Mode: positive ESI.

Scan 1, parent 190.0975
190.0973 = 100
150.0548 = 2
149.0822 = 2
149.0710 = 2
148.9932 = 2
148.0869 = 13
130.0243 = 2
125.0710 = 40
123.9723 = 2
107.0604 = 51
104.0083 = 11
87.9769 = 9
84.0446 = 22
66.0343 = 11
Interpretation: The ion is C10H12N3O+. RT = 403 s.
Annotated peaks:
- 66.0343 C4H4N+
- 84.0446 C4H6NO+
- 107.0604 C6H7N2+ (loss of C4H5NO)
- 125.0710 C6H9N2O+ (loss of C4H3N)
- 148.0869 C8H10N3+ (loss of C2H2O)
- 190.0973 C10H12N3O+ (precursor)

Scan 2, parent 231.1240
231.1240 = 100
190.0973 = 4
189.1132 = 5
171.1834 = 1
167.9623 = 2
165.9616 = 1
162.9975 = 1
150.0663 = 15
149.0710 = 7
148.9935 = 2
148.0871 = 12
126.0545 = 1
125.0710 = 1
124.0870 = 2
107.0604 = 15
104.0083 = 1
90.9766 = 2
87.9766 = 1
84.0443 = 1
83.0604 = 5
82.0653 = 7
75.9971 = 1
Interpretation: Likely formula C12H14N4O ([M+H]+, ion C12H15N4O+). RT = 404 s.
Annotated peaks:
- 82.0653 C5H8N+
- 83.0604 C4H7N2+
- 84.0443 C4H6NO+
- 107.0604 C6H7N2+
- 124.0870 C6H10N3+
- 125.0710 C6H9N2O+
- 148.0871 C8H10N3+ (loss of C4H5NO)
- 149.0710 C8H9N2O+ (loss of C4H6N2)
- 150.0663 C7H8N3O+ (loss of C5H7N)
- 189.1132 C10H13N4+ (loss of C2H2O)
- 190.0973 C10H12N3O+ (loss of C2H3N)
- 231.1240 C12H15N4O+ (precursor)
Possible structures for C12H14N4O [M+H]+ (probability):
- Cc1cc(-n2c(C)nc(C)cc2=O)nc(C)n1 (in silico) (6%)
- Cc1cc(N2N=C(C3CC3)CC2=O)nc(C)n1 (4%)
- none of these (90%)

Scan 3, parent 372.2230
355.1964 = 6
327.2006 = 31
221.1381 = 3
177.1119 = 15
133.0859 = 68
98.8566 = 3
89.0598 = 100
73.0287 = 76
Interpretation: Likely formula C15H30O9 ([M+NH4]+, ion C15H34NO9+). Likely class: Carboxylic acids and derivatives. RT = 404 s.
Annotated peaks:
- 73.0287 C3H5O2+
- 89.0598 C4H9O2+
- 177.1119 C8H17O4+
- 327.2006 C14H31O8+ (loss of CH3NO)
- 355.1964 C15H31O9+ (loss of NH3)
Possible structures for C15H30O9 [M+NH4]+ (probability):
- O=COCCOCCOCCOCCOCCOCCOCCO (in silico) (22%)
- O=C(O)CCOCCOCCOCCOCCOCCOCCO (5%)
- none of these (73%)

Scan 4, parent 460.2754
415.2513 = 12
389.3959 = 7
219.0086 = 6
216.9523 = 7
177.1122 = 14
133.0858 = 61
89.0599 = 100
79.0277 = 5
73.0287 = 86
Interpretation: Likely formula C19H38O11 ([M+NH4]+, ion C19H42NO11+). Likely class: Carboxylic acids and derivatives. RT = 405 s.
Annotated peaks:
- 73.0287 C3H5O2+
- 89.0599 C4H9O2+
- 177.1122 C8H17O4+
Possible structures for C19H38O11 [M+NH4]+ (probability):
- O=COCCOCCOCCOCCOCCOCCOCCOCCOCCO (in silico) (21%)
- none of these (79%)

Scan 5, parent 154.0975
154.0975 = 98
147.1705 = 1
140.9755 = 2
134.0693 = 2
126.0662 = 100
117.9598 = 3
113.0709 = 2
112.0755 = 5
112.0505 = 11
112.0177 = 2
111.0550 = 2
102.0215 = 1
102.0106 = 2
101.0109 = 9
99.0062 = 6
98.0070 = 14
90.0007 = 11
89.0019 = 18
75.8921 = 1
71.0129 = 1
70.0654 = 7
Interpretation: The ion is C7H12N3O+. RT = 405 s.
Annotated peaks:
- 70.0654 C4H8N+ (loss of C3H4N2O)
- 112.0505 C4H6N3O+ (loss of C3H6)
- 112.0755 C6H10NO+ (loss of CH2N2)
- 126.0662 C5H8N3O+ (loss of C2H4)
- 154.0975 C7H12N3O+ (precursor)

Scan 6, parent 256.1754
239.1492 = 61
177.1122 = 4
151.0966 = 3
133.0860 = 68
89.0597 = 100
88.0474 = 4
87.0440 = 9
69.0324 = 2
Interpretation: C10H22O6, seen as [M+NH4]+; assigned to pentaethylene glycol, OCCOCCOCCOCCOCCO. Likely class: Organooxygen compounds. RT = 405 s.
Annotated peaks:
- 87.0440 C4H7O2+
- 89.0597 C4H9O2+ from *CCOCCO
- 177.1122 C8H17O4+ from *CCOCCOCCOCCO
- 239.1492 C10H23O6+ (loss of NH3)
Possible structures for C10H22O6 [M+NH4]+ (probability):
- pentaethylene glycol, OCCOCCOCCOCCOCCO (91%)
- none of these (9%)

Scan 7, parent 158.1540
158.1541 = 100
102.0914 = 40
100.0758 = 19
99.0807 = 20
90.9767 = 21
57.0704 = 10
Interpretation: The ion is C9H20NO+. May be an in-source fragment. RT = 407 s.
Annotated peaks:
- 57.0704 C4H9+
- 99.0807 C6H11O+ (loss of C3H9N)
- 100.0758 C5H10NO+ (loss of C4H10)
- 102.0914 C5H12NO+ (loss of C4H8)
- 158.1541 C9H20NO+ (precursor)

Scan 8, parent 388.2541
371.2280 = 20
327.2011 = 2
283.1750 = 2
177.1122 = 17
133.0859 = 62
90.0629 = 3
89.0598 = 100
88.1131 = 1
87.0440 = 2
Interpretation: C16H34O9, seen as [M+NH4]+; assigned to Octaethylene glycol, OCCOCCOCCOCCOCCOCCOCCOCCO. Likely class: Organooxygen compounds. RT = 409 s.
Annotated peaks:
- 89.0598 C4H9O2+ from *CCOCCO
- 177.1122 C8H17O4+ from *CCOCCOCCOCCO
- 371.2280 C16H35O9+ (loss of NH3)
Possible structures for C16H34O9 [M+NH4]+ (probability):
- Octaethylene glycol, OCCOCCOCCOCCOCCOCCOCCOCCO (91%)
- none of these (9%)

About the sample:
Source given for the study: environmental samples
MS platform: Q Exactive
Preparation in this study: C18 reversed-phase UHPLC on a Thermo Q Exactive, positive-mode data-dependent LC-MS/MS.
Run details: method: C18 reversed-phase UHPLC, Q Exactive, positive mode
Dataset: EMP 500 Metabolomics
